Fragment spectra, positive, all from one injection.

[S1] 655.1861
347.0772	100	C17H15O8+
224.1070	29
332.0532	24	C16H12O8+•
348.0774	13
303.0871	11	C16H15O6+
225.1115	11
242.1174	11
105.0323	8
243.1144	6
509.1336	5
-> The ion is C29H35O17+. Class: Flavonoids. Retention 165 s.

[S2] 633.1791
633.1811	100	C28H34NaO15+ (precursor)
476.1142	15	C17H25NaO14+•
331.0988	14
303.0865	12	C16H15O6+
207.0645	7	C11H11O4+
153.0175	6	C7H5O4+
483.1115	5	C19H24NaO13+
631.1764	4
129.0534	3
631.2654	3
-> Neohesperidin, COc1ccc(C2CC(=O)c3c(O)cc(OC4OC(CO)C(O)C(O)C4OC4OC(C)C(O)C(O)C4O)cc3O2)cc1O or a close isomer (C28H34O15, [M+Na]+). Retention 166 s.
Possible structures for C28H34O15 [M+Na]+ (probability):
  0.30 Hesperidin, COc1ccc(C2CC(=O)c3c(O)cc(OC4OC(COC5OC(C)C(O)C(O)C5O)C(O)C(O)C4O)cc3O2)cc1O
  0.07 Neohesperidin, COc1ccc(C2CC(=O)c3c(O)cc(OC4OC(CO)C(O)C(O)C4OC4OC(C)C(O)C(O)C4O)cc3O2)cc1O
  0.05 COc1cc(C2CC(=O)c3c(O)cc(OC4OC(CO)C(O)C(O)C4OC4OC(C)C(O)C(O)C4O)cc3O2)ccc1O
  0.04 Clematin, COc1cc(C2CC(=O)c3c(O)cc(OC4OC(COC5OC(C)C(O)C(O)C5O)C(O)C(O)C4O)cc3O2)ccc1O
  0.03 COc1ccc(C=CC(=O)c2c(O)cc(OC3OC(CO)C(O)C(O)C3OC3OC(C)C(O)C(O)C3O)cc2O)cc1O
  0.51 other

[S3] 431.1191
183.0651	100	C9H11O4+
165.0547	16	C9H9O3+
184.0690	13
137.0598	5	C8H9O2+
431.1234	3	C18H23O12+ (precursor)
141.0543	3
-> C18H23O12+; most likely C18H22O12 as [M+H]+. No structure assigned. Class: Organooxygen compounds. Retention 169 s.

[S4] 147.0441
147.0442	100	C9H7O2+ (precursor)
119.0491	36	C8H7O+ (CO lost)
91.0534	11	C7H7+ (C2O2 lost)
120.0564	2
134.0393	1
-> The ion is C9H7O2+. Retention 173 s.

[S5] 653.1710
347.0771	100	C17H15O8+
332.0522	19	C16H12O8+•
348.0813	16
127.0389	9	C6H7O3+
145.0500	8	C6H9O4+
290.1390	3
329.0451	3
218.0796	3
-> The ion is C29H33O17+. Retention 174 s.

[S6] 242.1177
120.0813	100	C8H10N+
105.0340	59	C7H5O+
189.0535	44
201.0565	39
131.0503	31
121.0888	24	C8H11N+•
242.1177	15	C15H16NO2+ (precursor)
159.0686	14	C10H9NO+•
173.0615	12
224.1093	12
-> The ion is C15H16NO2+. Class: Benzene and substituted derivatives. Retention 182 s.

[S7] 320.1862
214.1223	100	C14H16NO+
181.0890	52
232.1327	41	C14H18NO2+ (C4H8O2 lost)
302.1762	29	C18H24NO3+ (H2O lost)
320.1858	28	C18H26NO4+ (precursor)
212.1070	25
196.1137	24
142.0657	23	C10H8N+
284.1643	23	C18H22NO2+ (2 H2O lost)
242.1166	17
-> C18H26NO4+; most likely C18H25NO4 as [M+H]+. No structure assigned. Class: Indoles and derivatives. Retention 188 s.

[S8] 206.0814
206.0819	100	C11H12NO3+ (precursor)
145.0527	26	C9H7NO+•
173.0472	13	C10H7NO2+•
191.0584	10	C10H9NO3+•
117.0581	6	C8H7N+•
146.0550	3
162.0554	3	C9H8NO2+ (C2H4O lost)
175.0405	3
172.0399	3	C10H6NO2+ (CH6O lost)
121.1026	2
-> C11H12NO3+; most likely C11H11NO3 as [M+H]+. No structure assigned. Retention 188 s.
Possible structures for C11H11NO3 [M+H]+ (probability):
  0.07 Swietenidin B, COc1c(OC)c2ccccc2[nH]c1=O
  0.03 7,8-dimethoxy-2H-isoquinolin-1-one, COc1ccc2cc[nH]c(=O)c2c1OC
  0.90 other

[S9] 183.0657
183.0659	100	C9H11O4+ (precursor)
165.0551	41	C9H9O3+ (H2O lost)
137.0606	16	C8H9O2+ (CH2O2 lost)
138.0662	4
141.0604	3
97.9675	2
131.9728	2
119.0471	2
169.0427	2
170.0533	2
-> C9H11O4+; most likely C9H10O4 as [M+H]+. No structure assigned. Retention 199 s.

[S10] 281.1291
105.0337	100	C7H5O+
159.0914	70	C10H11N2+
263.1162	44
281.1328	29
160.0750	28	C10H10NO+
161.0823	16
264.1219	14
271.1512	11
109.0652	9	C7H9O+
106.0387	8
-> C17H17N2O2+; most likely C17H16N2O2 as [M+H]+. No structure assigned. Class: Benzene and substituted derivatives. Retention 202 s.

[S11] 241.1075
241.1076	100	C12H17O5+ (precursor)
223.0974	31	C12H15O4+ (H2O lost)
211.0612	12	C10H11O5+ (C2H6 lost)
208.0743	10
226.0838	9	C11H14O5+•
165.0548	9	C9H9O3+ (C3H8O2 lost)
184.0724	8	C9H12O4+•
183.0639	8
193.0495	8	C10H9O4+ (C2H8O lost)
195.1023	7	C11H15O3+ (CH2O2 lost)
-> C12H17O5+; most likely C12H16O5 as [M+H]+. No structure assigned. Class: Organooxygen compounds. Retention 223 s.
Possible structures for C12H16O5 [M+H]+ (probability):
  0.17 2',3',4',6'-Tetramethoxyacetophenone, COc1cc(OC)c(C(C)=O)c(OC)c1OC
  0.83 other

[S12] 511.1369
267.0636	100	C14H12NaO4+
509.2361	32
268.0684	19
281.0806	8	C17H13O4+
245.0810	6	C14H13O4+
283.0957	6
289.0559	4
251.0716	4
269.0759	3
-> The ion is C28H24NaO8+. Class: Coumarins and derivatives. Another ion of the same compound would help confirm this. Retention 231 s.

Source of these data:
Organism: Citrus sinensis
MS platform: maXis 4G
Preparation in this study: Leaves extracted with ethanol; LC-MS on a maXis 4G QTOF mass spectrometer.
Extract: ethanol
Material: leaf
Method: maXis 4G LC-MS
Study: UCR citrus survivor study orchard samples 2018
